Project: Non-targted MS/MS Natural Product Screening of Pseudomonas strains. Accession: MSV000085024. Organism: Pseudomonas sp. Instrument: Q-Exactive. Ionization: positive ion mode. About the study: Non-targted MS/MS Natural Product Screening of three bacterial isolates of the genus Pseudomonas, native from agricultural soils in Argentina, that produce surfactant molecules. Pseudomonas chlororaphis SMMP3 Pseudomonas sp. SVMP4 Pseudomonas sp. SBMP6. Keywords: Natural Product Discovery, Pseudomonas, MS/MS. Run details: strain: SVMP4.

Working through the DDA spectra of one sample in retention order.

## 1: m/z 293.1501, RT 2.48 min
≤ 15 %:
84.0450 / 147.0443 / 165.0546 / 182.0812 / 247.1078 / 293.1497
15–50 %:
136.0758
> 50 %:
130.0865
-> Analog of tyrosyl-proline (NC(Cc1ccc(O)cc1)C(=O)N1CCCC1C(=O)O); mass difference +14.0157, +CH2. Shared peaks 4, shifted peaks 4. So [M+H]+ of C15H20N2O4. Most simply one more CH2 (methylated form or homolog), position undetermined. The link is tentative.

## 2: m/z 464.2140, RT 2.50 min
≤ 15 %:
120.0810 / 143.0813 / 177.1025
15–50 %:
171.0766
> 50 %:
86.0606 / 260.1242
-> Fragment formulas: 260.1242 C10H18N3O5+, 171.0766 C7H11N2O3+, 86.0606 C4H8NO+. C21H30N5O7+; most likely C21H29N5O7 as [M+H]+. No structure assigned. Likely class: Carboxylic acids and derivatives. (p = 0.99).
Structure candidates for C21H29N5O7 [M+H]+, most likely first: 22% CC(NC(=O)CNC(=O)C1CC(O)CN1C(=O)C(Cc1ccccc1)NC(=O)CN)C(=O)O (in silico); 78% not listed

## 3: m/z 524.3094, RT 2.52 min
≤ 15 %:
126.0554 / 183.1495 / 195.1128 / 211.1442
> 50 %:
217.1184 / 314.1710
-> C25H42N5O7+; most likely C25H41N5O7 as [M+H]+. No structure assigned. (p = 1.00).
Structure candidates for C25H41N5O7 [M+H]+, most likely first: 16% CCC(C)C(NC(=O)C1CCCN1)C(=O)N1CCCC1C(=O)N1CCCC1C(=O)NC(C(=O)O)C(C)O (in silico); 8% CC(C)CC(NC(=O)C1CCCN1)C(=O)N1CCCC1C(=O)N1CCCC1C(=O)NC(C(=O)O)C(C)O (in silico); 76% not listed

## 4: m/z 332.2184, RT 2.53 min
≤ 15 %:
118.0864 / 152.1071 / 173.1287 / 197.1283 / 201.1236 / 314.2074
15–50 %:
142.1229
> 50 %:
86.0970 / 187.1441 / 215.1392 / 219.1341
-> C15H30N3O5+; most likely C15H29N3O5 as [M+H]+. No structure assigned. (p = 1.00).
Structure candidates for C15H29N3O5 [M+H]+, most likely first: 28% Ile-Thr-Val, CCC(C)C(N)C(=O)NC(C(=O)NC(C(=O)O)C(C)C)C(C)O; 18% Leu-Thr-Val, CC(C)CC(N)C(=O)NC(C(=O)NC(C(=O)O)C(C)C)C(C)O; 54% not listed

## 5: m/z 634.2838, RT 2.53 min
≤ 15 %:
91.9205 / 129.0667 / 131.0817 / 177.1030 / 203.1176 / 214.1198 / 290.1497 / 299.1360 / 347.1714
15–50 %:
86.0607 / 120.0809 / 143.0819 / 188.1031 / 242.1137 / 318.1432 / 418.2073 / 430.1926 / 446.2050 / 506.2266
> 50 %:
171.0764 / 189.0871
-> Fragment formulas: 189.0871 C7H13N2O4+, 171.0764 C7H11N2O3+, 86.0607 C4H8NO+. C28H40N7O10+; most likely C28H39N7O10 as [M+H]+. No structure assigned. (p = 0.95)

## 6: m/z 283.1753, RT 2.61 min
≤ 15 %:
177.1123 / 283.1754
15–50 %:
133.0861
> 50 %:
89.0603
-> [M+H]+ of Hexaethylene glycol (C12H26O7); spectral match. C(COCCOCCOCCOCCO)OCCO Regioisomers cannot be ruled out by MS2.

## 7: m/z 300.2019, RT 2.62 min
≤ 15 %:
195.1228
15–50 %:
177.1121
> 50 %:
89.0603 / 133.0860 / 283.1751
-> Hexaethylene glycol, OCCOCCOCCOCCOCCOCCO; C12H26O7, [M+NH4]+. No standard was run. (p = 0.95).
Structure candidates for C12H26O7 [M+NH4]+, most likely first: 95% Hexaethylene glycol, OCCOCCOCCOCCOCCOCCO; 5% not listed

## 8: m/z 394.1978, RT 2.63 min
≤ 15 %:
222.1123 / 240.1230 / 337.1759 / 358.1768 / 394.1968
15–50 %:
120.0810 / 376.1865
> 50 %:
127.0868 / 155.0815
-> C19H28N3O6+; most likely C19H27N3O6 as [M+H]+. No structure assigned. (p = 1.00).
Structure candidates for C19H27N3O6 [M+H]+, most likely first: 20% NCC(=O)N1CCCC1C(=O)NC(Cc1ccccc1)C(=O)OCC(O)CO (in silico); 80% not listed

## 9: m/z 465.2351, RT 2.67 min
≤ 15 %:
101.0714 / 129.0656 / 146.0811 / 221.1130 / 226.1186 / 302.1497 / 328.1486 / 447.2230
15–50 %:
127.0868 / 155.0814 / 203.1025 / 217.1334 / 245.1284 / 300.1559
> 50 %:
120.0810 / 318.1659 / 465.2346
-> C22H33N4O7+; most likely C22H32N4O7 as [M+H]+. No structure assigned. (p = 0.96).
Structure candidates for C22H32N4O7 [M+H]+, most likely first: 13% CC(NC(=O)CNC(=O)C1CCCN1C(=O)C(N)Cc1ccccc1)C(=O)OCC(O)CO (in silico); 87% not listed

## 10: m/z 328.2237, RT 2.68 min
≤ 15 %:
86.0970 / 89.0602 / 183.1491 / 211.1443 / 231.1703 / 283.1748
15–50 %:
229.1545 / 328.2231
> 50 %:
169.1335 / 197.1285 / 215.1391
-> Main product ions: 215.1391 C10H19N2O3+, 169.1335 C9H17N2O+. C16H30N3O4+; most likely C16H29N3O4 as [M+H]+. No structure assigned. (p = 0.95)

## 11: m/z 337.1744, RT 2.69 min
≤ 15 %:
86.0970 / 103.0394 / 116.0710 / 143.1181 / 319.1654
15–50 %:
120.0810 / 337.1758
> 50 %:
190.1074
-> C17H25N2O5+; most likely C17H24N2O5 as [M+H]+. No structure assigned. (p = 0.98).
Structure candidates for C17H24N2O5 [M+H]+, most likely first: 23% NC(Cc1ccccc1)C(=O)N1CCCC1C(=O)OCC(O)CO (in silico); 77% not listed

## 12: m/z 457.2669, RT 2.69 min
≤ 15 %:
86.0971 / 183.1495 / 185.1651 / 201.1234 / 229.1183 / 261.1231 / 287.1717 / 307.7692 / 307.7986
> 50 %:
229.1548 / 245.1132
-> Not annotated.
